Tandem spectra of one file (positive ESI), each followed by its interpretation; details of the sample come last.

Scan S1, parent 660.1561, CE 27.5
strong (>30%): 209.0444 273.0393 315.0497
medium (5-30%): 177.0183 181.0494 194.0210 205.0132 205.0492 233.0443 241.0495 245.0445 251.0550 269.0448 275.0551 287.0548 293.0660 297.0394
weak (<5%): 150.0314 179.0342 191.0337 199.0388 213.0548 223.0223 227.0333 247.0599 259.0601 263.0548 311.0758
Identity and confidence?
C30H30NO16+; most likely C30H26O16 as [M+NH4]+. No structure assigned. Confidence 0.96.
Fragment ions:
m/z 177.0183 C9H5O4+
m/z 181.0494 C9H9O4+
m/z 191.0337 C10H7O4+
m/z 205.0492 C11H9O4+
m/z 209.0444 C10H9O5+
m/z 233.0443 C12H9O5+
m/z 241.0495 C14H9O4+
m/z 245.0445 C13H9O5+
m/z 251.0550 C12H11O6+
m/z 269.0448 C15H9O5+
m/z 273.0393 C14H9O6+
m/z 275.0551 C14H11O6+
m/z 287.0548 C15H11O6+
m/z 293.0660 C14H13O7+
m/z 297.0394 C16H9O6+
m/z 315.0497 C16H11O7+

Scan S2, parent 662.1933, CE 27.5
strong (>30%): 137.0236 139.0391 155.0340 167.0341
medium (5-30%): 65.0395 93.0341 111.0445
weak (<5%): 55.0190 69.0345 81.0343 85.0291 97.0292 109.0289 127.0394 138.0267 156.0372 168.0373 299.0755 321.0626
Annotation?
C27H36NO18+; most likely C27H32O18 as [M+NH4]+. No structure assigned. Confidence 0.93.
Fragment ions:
m/z 65.0395 C5H5+
m/z 93.0341 C6H5O+
m/z 111.0445 C6H7O2+
m/z 137.0236 C7H5O3+
m/z 139.0391 C7H7O3+
m/z 155.0340 C7H7O4+
m/z 167.0341 C8H7O4+

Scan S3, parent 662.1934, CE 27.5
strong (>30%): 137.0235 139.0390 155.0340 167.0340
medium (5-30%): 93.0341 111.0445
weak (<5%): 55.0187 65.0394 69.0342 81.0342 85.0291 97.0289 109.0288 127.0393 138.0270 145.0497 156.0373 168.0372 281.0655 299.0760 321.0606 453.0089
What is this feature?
C27H36NO18+; most likely C27H32O18 as [M+NH4]+. No structure assigned. Confidence 0.93.
Fragment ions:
m/z 65.0394 C5H5+
m/z 85.0291 C4H5O2+
m/z 93.0341 C6H5O+
m/z 111.0445 C6H7O2+
m/z 137.0235 C7H5O3+
m/z 139.0390 C7H7O3+
m/z 155.0340 C7H7O4+
m/z 167.0340 C8H7O4+

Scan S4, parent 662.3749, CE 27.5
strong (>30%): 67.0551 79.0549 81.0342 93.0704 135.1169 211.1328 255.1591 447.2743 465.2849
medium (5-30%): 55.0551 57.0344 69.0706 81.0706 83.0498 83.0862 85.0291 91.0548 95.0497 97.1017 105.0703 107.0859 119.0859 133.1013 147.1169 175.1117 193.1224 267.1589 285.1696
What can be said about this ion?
C32H56NO13+; most likely C32H52O13 as [M+NH4]+. No structure assigned. Confidence 0.93.
Fragment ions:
m/z 55.0551 C4H7+
m/z 57.0344 C3H5O+
m/z 67.0551 C5H7+
m/z 69.0706 C5H9+
m/z 79.0549 C6H7+
m/z 81.0342 C5H5O+
m/z 81.0706 C6H9+
m/z 83.0498 C5H7O+
m/z 83.0862 C6H11+
m/z 85.0291 C4H5O2+
m/z 91.0548 C7H7+
m/z 93.0704 C7H9+
m/z 95.0497 C6H7O+
m/z 97.1017 C7H13+
m/z 105.0703 C8H9+
m/z 107.0859 C8H11+
m/z 119.0859 C9H11+
m/z 133.1013 C10H13+
m/z 135.1169 C10H15+
m/z 147.1169 C11H15+
m/z 175.1117 C12H15O+
m/z 193.1224 C12H17O2+
m/z 211.1328 C12H19O3+
m/z 255.1591 C14H23O4+
m/z 267.1589 C15H23O4+
m/z 285.1696 C15H25O5+
m/z 465.2849 C26H41O7+

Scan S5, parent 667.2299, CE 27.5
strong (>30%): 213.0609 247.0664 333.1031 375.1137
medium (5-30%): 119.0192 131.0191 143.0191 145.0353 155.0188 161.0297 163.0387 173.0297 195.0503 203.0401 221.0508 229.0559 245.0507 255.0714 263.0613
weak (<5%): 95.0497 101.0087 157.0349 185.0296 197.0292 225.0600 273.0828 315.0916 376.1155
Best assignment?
No confident match or formula.

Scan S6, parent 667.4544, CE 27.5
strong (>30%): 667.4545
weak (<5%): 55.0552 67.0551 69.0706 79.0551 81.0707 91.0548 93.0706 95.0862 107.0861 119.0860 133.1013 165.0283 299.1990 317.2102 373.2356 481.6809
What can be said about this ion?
C39H64NaO7+; most likely C39H64O7 as [M+Na]+. No structure assigned. Confidence 0.97.
Fragment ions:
m/z 55.0552 C4H7+
m/z 67.0551 C5H7+
m/z 69.0706 C5H9+
m/z 79.0551 C6H7+
m/z 81.0707 C6H9+
m/z 91.0548 C7H7+
m/z 93.0706 C7H9+
m/z 95.0862 C7H11+
m/z 107.0861 C8H11+
m/z 119.0860 C9H11+
m/z 133.1013 C10H13+
m/z 299.1990 C18H28NaO2+
m/z 317.2102 C20H29O3+
m/z 373.2356 C21H34NaO4+
m/z 667.4545 C39H64NaO7+ (precursor)
Chance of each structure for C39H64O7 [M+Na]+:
DG(9D3/9D3/0:0), CCCc1oc(CCCCCCCCC(=O)OCC(CO)OC(=O)CCCCCCCCc2oc(CCC)c(C)c2C)c(C)c1C (41%)
CCCCCCc1ccc(CCCCCCCC(=O)OCC(O)COC(=O)CCCCCCCc2ccc(CCCCCC)o2)o1 (7%)
CCCc1oc(CCCCCCCCC(=O)OCC(O)COC(=O)CCCCCCCCc2oc(CCC)c(C)c2C)c(C)c1C (in silico) (4%)
not listed (48%)

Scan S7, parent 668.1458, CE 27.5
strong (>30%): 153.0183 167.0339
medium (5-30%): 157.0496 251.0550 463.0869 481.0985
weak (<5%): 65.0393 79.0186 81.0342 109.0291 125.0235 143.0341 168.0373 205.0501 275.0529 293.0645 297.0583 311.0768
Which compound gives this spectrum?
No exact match. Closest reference: 1,2,6-Trigalloylglucose, O=C(OCC1OC(OC(=O)c2cc(O)c(O)c(O)c2)C(OC(=O)c2cc(O)c(O)c(O)c2)C(O)C1O)c1cc(O)c(O)c(O)c1 ([M+NH4]+ 654.1301), shifted by +14.0157 (+CH2). Ion C28H30NO18+, neutral C28H26O18. The link is tentative.
Fragment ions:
m/z 65.0393 C5H5+
m/z 79.0186 C5H3O+
m/z 81.0342 C5H5O+
m/z 125.0235 C6H5O3+
m/z 143.0341 C6H7O4+
m/z 153.0183 C7H5O4+
m/z 157.0496 C7H9O4+
m/z 167.0339 C8H7O4+
m/z 205.0501 C11H9O4+
m/z 251.0550 C12H11O6+
m/z 311.0768 C14H15O8+
m/z 463.0869 C21H19O12+
m/z 481.0985 C21H21O13+

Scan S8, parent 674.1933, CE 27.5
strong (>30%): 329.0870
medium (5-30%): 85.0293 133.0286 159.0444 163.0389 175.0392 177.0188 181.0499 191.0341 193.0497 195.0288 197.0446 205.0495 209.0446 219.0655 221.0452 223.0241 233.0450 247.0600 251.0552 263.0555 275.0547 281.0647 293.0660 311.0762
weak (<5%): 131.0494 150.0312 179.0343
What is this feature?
Ion formula C28H36NO18+; adduct and structure open. Confidence 0.96.
Fragment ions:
m/z 85.0293 C4H5O2+
m/z 131.0494 C9H7O+
m/z 133.0286 C8H5O2+
m/z 159.0444 C10H7O2+
m/z 163.0389 C9H7O3+
m/z 175.0392 C10H7O3+
m/z 177.0188 C9H5O4+
m/z 179.0343 C9H7O4+
m/z 181.0499 C9H9O4+
m/z 191.0341 C10H7O4+
m/z 193.0497 C10H9O4+
m/z 195.0288 C9H7O5+
m/z 197.0446 C9H9O5+
m/z 205.0495 C11H9O4+
m/z 209.0446 C10H9O5+
m/z 219.0655 C12H11O4+
m/z 221.0452 C11H9O5+
m/z 223.0241 C10H7O6+
m/z 233.0450 C12H9O5+
m/z 247.0600 C13H11O5+
m/z 251.0552 C12H11O6+
m/z 263.0555 C13H11O6+
m/z 275.0547 C14H11O6+
m/z 281.0647 C13H13O7+
m/z 293.0660 C14H13O7+
m/z 311.0762 C14H15O8+
m/z 329.0870 C14H17O9+

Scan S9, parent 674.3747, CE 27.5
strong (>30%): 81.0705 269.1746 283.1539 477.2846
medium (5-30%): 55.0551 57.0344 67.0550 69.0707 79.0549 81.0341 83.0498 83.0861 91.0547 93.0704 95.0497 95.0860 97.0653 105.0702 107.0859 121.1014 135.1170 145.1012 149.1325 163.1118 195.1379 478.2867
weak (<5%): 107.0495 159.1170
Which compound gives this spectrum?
C33H56NO13+; most likely C33H52O13 as [M+NH4]+. No structure assigned. Confidence 0.96.
Fragment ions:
m/z 55.0551 C4H7+
m/z 57.0344 C3H5O+
m/z 67.0550 C5H7+
m/z 69.0707 C5H9+
m/z 79.0549 C6H7+
m/z 81.0341 C5H5O+
m/z 81.0705 C6H9+
m/z 83.0498 C5H7O+
m/z 83.0861 C6H11+
m/z 91.0547 C7H7+
m/z 93.0704 C7H9+
m/z 95.0497 C6H7O+
m/z 95.0860 C7H11+
m/z 97.0653 C6H9O+
m/z 105.0702 C8H9+
m/z 107.0495 C7H7O+
m/z 107.0859 C8H11+
m/z 121.1014 C9H13+
m/z 135.1170 C10H15+
m/z 145.1012 C11H13+
m/z 149.1325 C11H17+
m/z 159.1170 C12H15+
m/z 163.1118 C11H15O+
m/z 195.1379 C12H19O2+
m/z 269.1746 C15H25O4+
m/z 283.1539 C15H23O5+
m/z 477.2846 C27H41O7+

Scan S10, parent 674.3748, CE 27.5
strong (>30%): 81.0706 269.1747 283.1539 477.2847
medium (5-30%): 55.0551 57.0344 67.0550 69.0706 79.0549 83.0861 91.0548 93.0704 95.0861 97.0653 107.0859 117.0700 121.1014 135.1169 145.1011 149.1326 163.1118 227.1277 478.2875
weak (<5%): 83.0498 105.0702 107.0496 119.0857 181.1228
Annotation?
C33H56NO13+; most likely C33H52O13 as [M+NH4]+. No structure assigned. Confidence 0.96.
Fragment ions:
m/z 55.0551 C4H7+
m/z 57.0344 C3H5O+
m/z 67.0550 C5H7+
m/z 69.0706 C5H9+
m/z 79.0549 C6H7+
m/z 81.0706 C6H9+
m/z 83.0498 C5H7O+
m/z 83.0861 C6H11+
m/z 91.0548 C7H7+
m/z 93.0704 C7H9+
m/z 95.0861 C7H11+
m/z 97.0653 C6H9O+
m/z 105.0702 C8H9+
m/z 107.0496 C7H7O+
m/z 107.0859 C8H11+
m/z 117.0700 C9H9+
m/z 119.0857 C9H11+
m/z 121.1014 C9H13+
m/z 135.1169 C10H15+
m/z 145.1011 C11H13+
m/z 149.1326 C11H17+
m/z 163.1118 C11H15O+
m/z 181.1228 C11H17O2+
m/z 227.1277 C12H19O4+
m/z 269.1747 C15H25O4+
m/z 283.1539 C15H23O5+
m/z 477.2847 C27H41O7+

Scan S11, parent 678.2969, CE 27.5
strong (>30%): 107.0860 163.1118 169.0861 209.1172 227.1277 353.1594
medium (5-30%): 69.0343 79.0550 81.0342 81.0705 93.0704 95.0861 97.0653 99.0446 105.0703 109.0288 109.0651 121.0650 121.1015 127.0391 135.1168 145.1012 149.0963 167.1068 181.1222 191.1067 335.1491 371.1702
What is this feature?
Ion C30H48NO16+; neutral C30H44O16, RDBE 9; structure open.
Fragment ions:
m/z 69.0343 C4H5O+
m/z 79.0550 C6H7+
m/z 81.0342 C5H5O+
m/z 81.0705 C6H9+
m/z 93.0704 C7H9+
m/z 95.0861 C7H11+
m/z 97.0653 C6H9O+
m/z 99.0446 C5H7O2+
m/z 105.0703 C8H9+
m/z 107.0860 C8H11+
m/z 109.0288 C6H5O2+
m/z 109.0651 C7H9O+
m/z 121.0650 C8H9O+
m/z 121.1015 C9H13+
m/z 127.0391 C6H7O3+
m/z 135.1168 C10H15+
m/z 145.1012 C11H13+
m/z 149.0963 C10H13O+
m/z 163.1118 C11H15O+
m/z 167.1068 C10H15O2+
m/z 169.0861 C9H13O3+
m/z 181.1222 C11H17O2+
m/z 191.1067 C12H15O2+
m/z 209.1172 C12H17O3+
m/z 227.1277 C12H19O4+
m/z 335.1491 C18H23O6+
m/z 353.1594 C18H25O7+
m/z 371.1702 C18H27O8+

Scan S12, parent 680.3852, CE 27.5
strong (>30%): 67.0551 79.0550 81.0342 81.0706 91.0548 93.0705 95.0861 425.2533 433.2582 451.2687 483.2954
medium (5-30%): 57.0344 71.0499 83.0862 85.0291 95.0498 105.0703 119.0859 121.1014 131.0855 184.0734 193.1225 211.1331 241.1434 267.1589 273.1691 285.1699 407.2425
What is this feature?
C32H58NO14+; most likely C32H54O14 as [M+NH4]+. No structure assigned. Confidence 0.95.
Fragment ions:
m/z 57.0344 C3H5O+
m/z 67.0551 C5H7+
m/z 71.0499 C4H7O+
m/z 79.0550 C6H7+
m/z 81.0342 C5H5O+
m/z 81.0706 C6H9+
m/z 83.0862 C6H11+
m/z 85.0291 C4H5O2+
m/z 91.0548 C7H7+
m/z 93.0705 C7H9+
m/z 95.0498 C6H7O+
m/z 95.0861 C7H11+
m/z 105.0703 C8H9+
m/z 119.0859 C9H11+
m/z 121.1014 C9H13+
m/z 131.0855 C10H11+
m/z 184.0734 C9H12O4+•
m/z 193.1225 C12H17O2+
m/z 211.1331 C12H19O3+
m/z 241.1434 C13H21O4+
m/z 267.1589 C15H23O4+
m/z 273.1691 C14H25O5+
m/z 285.1699 C15H25O5+
m/z 425.2533 C23H37O7+
m/z 483.2954 C26H43O8+

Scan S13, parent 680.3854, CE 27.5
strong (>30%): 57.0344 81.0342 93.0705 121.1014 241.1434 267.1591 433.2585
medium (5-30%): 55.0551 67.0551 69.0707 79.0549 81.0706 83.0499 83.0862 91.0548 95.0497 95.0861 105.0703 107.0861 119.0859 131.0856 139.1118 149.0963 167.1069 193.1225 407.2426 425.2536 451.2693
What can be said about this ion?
C32H58NO14+; most likely C32H54O14 as [M+NH4]+. No structure assigned. Confidence 0.96.
Fragment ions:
m/z 55.0551 C4H7+
m/z 57.0344 C3H5O+
m/z 67.0551 C5H7+
m/z 69.0707 C5H9+
m/z 79.0549 C6H7+
m/z 81.0342 C5H5O+
m/z 81.0706 C6H9+
m/z 83.0499 C5H7O+
m/z 83.0862 C6H11+
m/z 91.0548 C7H7+
m/z 93.0705 C7H9+
m/z 95.0497 C6H7O+
m/z 95.0861 C7H11+
m/z 105.0703 C8H9+
m/z 107.0861 C8H11+
m/z 119.0859 C9H11+
m/z 121.1014 C9H13+
m/z 131.0856 C10H11+
m/z 139.1118 C9H15O+
m/z 149.0963 C10H13O+
m/z 167.1069 C10H15O2+
m/z 193.1225 C12H17O2+
m/z 241.1434 C13H21O4+
m/z 267.1591 C15H23O4+
m/z 425.2536 C23H37O7+

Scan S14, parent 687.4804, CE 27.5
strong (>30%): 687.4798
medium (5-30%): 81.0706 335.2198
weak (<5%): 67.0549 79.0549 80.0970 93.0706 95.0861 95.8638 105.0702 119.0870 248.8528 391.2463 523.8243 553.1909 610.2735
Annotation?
C39H68NaO8+; most likely C39H68O8 as [M+Na]+. No structure assigned. Confidence 0.91.
Fragment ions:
m/z 67.0549 C5H7+
m/z 79.0549 C6H7+
m/z 81.0706 C6H9+
m/z 93.0706 C7H9+
m/z 95.0861 C7H11+
m/z 105.0702 C8H9+
m/z 335.2198 C18H32NaO4+
m/z 391.2463 C21H36NaO5+
m/z 687.4798 C39H68NaO8+ (precursor)

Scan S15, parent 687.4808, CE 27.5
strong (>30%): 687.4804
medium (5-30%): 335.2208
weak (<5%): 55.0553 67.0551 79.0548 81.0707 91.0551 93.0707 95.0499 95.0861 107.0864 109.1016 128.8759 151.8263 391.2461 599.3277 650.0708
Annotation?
C39H68NaO8+; most likely C39H68O8 as [M+Na]+. No structure assigned. Confidence 0.92.
Fragment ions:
m/z 67.0551 C5H7+
m/z 79.0548 C6H7+
m/z 81.0707 C6H9+
m/z 91.0551 C7H7+
m/z 93.0707 C7H9+
m/z 95.0499 C6H7O+
m/z 95.0861 C7H11+
m/z 107.0864 C8H11+
m/z 109.1016 C8H13+
m/z 335.2208 C20H31O4+
m/z 391.2461 C21H36NaO5+
m/z 687.4804 C39H68NaO8+ (precursor)

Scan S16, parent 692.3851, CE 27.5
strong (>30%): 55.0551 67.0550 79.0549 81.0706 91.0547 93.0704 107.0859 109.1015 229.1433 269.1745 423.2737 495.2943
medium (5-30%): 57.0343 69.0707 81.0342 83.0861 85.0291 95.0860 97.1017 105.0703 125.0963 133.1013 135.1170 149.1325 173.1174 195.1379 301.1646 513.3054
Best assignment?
C33H58NO14+; most likely C33H54O14 as [M+NH4]+. No structure assigned. Confidence 0.95.
Fragment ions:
m/z 55.0551 C4H7+
m/z 57.0343 C3H5O+
m/z 67.0550 C5H7+
m/z 69.0707 C5H9+
m/z 79.0549 C6H7+
m/z 81.0342 C5H5O+
m/z 81.0706 C6H9+
m/z 83.0861 C6H11+
m/z 85.0291 C4H5O2+
m/z 91.0547 C7H7+
m/z 93.0704 C7H9+
m/z 95.0860 C7H11+
m/z 97.1017 C7H13+
m/z 105.0703 C8H9+
m/z 107.0859 C8H11+
m/z 109.1015 C8H13+
m/z 125.0963 C8H13O+
m/z 133.1013 C10H13+
m/z 135.1170 C10H15+
m/z 149.1325 C11H17+
m/z 173.1174 C9H17O3+
m/z 195.1379 C12H19O2+
m/z 229.1433 C12H21O4+
m/z 269.1745 C15H25O4+
m/z 301.1646 C15H25O6+
m/z 423.2737 C24H39O6+
m/z 495.2943 C27H43O8+
m/z 513.3054 C27H45O9+

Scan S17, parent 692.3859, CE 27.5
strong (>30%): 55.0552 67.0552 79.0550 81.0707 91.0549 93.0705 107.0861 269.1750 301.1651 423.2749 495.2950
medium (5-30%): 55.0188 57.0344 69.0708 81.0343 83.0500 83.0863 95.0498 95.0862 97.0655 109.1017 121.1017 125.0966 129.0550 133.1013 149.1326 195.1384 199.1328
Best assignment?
C33H58NO14+; most likely C33H54O14 as [M+NH4]+. No structure assigned. Confidence 0.94.
Fragment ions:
m/z 55.0188 C3H3O+
m/z 55.0552 C4H7+
m/z 57.0344 C3H5O+
m/z 67.0552 C5H7+
m/z 69.0708 C5H9+
m/z 79.0550 C6H7+
m/z 81.0343 C5H5O+
m/z 81.0707 C6H9+
m/z 83.0500 C5H7O+
m/z 83.0863 C6H11+
m/z 91.0549 C7H7+
m/z 93.0705 C7H9+
m/z 95.0498 C6H7O+
m/z 95.0862 C7H11+
m/z 97.0655 C6H9O+
m/z 107.0861 C8H11+
m/z 109.1017 C8H13+
m/z 121.1017 C9H13+
m/z 125.0966 C8H13O+
m/z 129.0550 C6H9O3+
m/z 133.1013 C10H13+
m/z 149.1326 C11H17+
m/z 195.1384 C12H19O2+
m/z 199.1328 C11H19O3+
m/z 269.1750 C15H25O4+
m/z 301.1651 C15H25O6+
m/z 423.2749 C24H39O6+
m/z 495.2950 C27H43O8+

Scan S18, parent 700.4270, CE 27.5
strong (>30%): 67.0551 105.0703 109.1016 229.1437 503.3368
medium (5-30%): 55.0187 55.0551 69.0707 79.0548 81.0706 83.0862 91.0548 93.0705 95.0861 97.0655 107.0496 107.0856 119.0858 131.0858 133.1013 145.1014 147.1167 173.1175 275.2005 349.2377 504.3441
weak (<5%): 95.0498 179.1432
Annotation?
C36H62NO12+; most likely C36H58O12 as [M+NH4]+. No structure assigned. Confidence 0.98.
Fragment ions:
m/z 55.0187 C3H3O+
m/z 55.0551 C4H7+
m/z 67.0551 C5H7+
m/z 69.0707 C5H9+
m/z 79.0548 C6H7+
m/z 81.0706 C6H9+
m/z 83.0862 C6H11+
m/z 91.0548 C7H7+
m/z 93.0705 C7H9+
m/z 95.0498 C6H7O+
m/z 95.0861 C7H11+
m/z 97.0655 C6H9O+
m/z 105.0703 C8H9+
m/z 107.0496 C7H7O+
m/z 107.0856 C8H11+
m/z 109.1016 C8H13+
m/z 119.0858 C9H11+
m/z 131.0858 C10H11+
m/z 133.1013 C10H13+
m/z 145.1014 C11H13+
m/z 147.1167 C11H15+
m/z 173.1175 C9H17O3+
m/z 179.1432 C12H19O+
m/z 229.1437 C12H21O4+
m/z 275.2005 C18H27O2+
m/z 349.2377 C21H33O4+
m/z 503.3368 C30H47O6+

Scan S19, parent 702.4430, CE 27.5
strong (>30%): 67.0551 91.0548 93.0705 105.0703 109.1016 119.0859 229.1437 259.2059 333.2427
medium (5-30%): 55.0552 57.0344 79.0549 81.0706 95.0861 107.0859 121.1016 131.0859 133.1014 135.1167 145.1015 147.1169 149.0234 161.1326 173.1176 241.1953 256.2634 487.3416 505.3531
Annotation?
C36H64NO12+; most likely C36H60O12 as [M+NH4]+. No structure assigned. Confidence 0.94.
Fragment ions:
m/z 55.0552 C4H7+
m/z 57.0344 C3H5O+
m/z 67.0551 C5H7+
m/z 79.0549 C6H7+
m/z 81.0706 C6H9+
m/z 91.0548 C7H7+
m/z 93.0705 C7H9+
m/z 95.0861 C7H11+
m/z 105.0703 C8H9+
m/z 107.0859 C8H11+
m/z 109.1016 C8H13+
m/z 119.0859 C9H11+
m/z 121.1016 C9H13+
m/z 131.0859 C10H11+
m/z 133.1014 C10H13+
m/z 135.1167 C10H15+
m/z 145.1015 C11H13+
m/z 147.1169 C11H15+
m/z 149.0234 C8H5O3+
m/z 161.1326 C12H17+
m/z 173.1176 C9H17O3+
m/z 229.1437 C12H21O4+
m/z 241.1953 C18H25+
m/z 256.2634 C16H34NO+
m/z 259.2059 C18H27O+
m/z 333.2427 C21H33O3+
m/z 505.3531 C30H49O6+

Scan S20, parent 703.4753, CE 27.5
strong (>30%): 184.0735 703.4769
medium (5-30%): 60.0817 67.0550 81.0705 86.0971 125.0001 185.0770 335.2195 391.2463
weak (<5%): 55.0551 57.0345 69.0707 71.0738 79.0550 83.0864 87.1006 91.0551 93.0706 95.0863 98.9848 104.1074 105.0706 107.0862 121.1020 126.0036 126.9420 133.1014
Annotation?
Unassigned.

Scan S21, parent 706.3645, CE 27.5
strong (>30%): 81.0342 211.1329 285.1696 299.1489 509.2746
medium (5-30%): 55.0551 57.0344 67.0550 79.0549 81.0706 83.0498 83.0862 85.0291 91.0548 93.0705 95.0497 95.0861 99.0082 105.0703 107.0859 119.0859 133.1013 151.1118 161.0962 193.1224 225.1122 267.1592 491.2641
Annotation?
C33H56NO15+; most likely C33H52O15 as [M+NH4]+. No structure assigned. Confidence 0.98.
Fragment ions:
m/z 55.0551 C4H7+
m/z 57.0344 C3H5O+
m/z 67.0550 C5H7+
m/z 79.0549 C6H7+
m/z 81.0342 C5H5O+
m/z 81.0706 C6H9+
m/z 83.0498 C5H7O+
m/z 83.0862 C6H11+
m/z 85.0291 C4H5O2+
m/z 91.0548 C7H7+
m/z 93.0705 C7H9+
m/z 95.0497 C6H7O+
m/z 95.0861 C7H11+
m/z 99.0082 C4H3O3+
m/z 105.0703 C8H9+
m/z 107.0859 C8H11+
m/z 119.0859 C9H11+
m/z 133.1013 C10H13+
m/z 151.1118 C10H15O+
m/z 161.0962 C11H13O+
m/z 193.1224 C12H17O2+
m/z 211.1329 C12H19O3+
m/z 225.1122 C12H17O4+
m/z 267.1592 C15H23O4+
m/z 285.1696 C15H25O5+
m/z 299.1489 C15H23O6+
m/z 509.2746 C27H41O9+

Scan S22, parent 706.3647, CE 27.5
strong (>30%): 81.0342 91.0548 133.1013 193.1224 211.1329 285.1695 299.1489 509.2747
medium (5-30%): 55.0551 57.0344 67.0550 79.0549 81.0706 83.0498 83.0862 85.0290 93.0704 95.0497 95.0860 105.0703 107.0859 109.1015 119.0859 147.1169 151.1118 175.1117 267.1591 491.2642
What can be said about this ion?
C33H56NO15+; most likely C33H52O15 as [M+NH4]+. No structure assigned. Confidence 0.98.
Fragment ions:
m/z 55.0551 C4H7+
m/z 57.0344 C3H5O+
m/z 67.0550 C5H7+
m/z 79.0549 C6H7+
m/z 81.0342 C5H5O+
m/z 81.0706 C6H9+
m/z 83.0498 C5H7O+
m/z 83.0862 C6H11+
m/z 85.0290 C4H5O2+
m/z 91.0548 C7H7+
m/z 93.0704 C7H9+
m/z 95.0497 C6H7O+
m/z 95.0860 C7H11+
m/z 105.0703 C8H9+
m/z 107.0859 C8H11+
m/z 109.1015 C8H13+
m/z 119.0859 C9H11+
m/z 133.1013 C10H13+
m/z 147.1169 C11H15+
m/z 151.1118 C10H15O+
m/z 175.1117 C12H15O+
m/z 193.1224 C12H17O2+
m/z 211.1329 C12H19O3+
m/z 267.1591 C15H23O4+
m/z 285.1695 C15H25O5+
m/z 299.1489 C15H23O6+
m/z 509.2747 C27H41O9+

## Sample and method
Species named by the depositors: Bergenia purpurascens
Acquired on: Q Exactive
Data set: Reference metabolome of Bergenia purpurascens, several tissues, redundant spectra removed
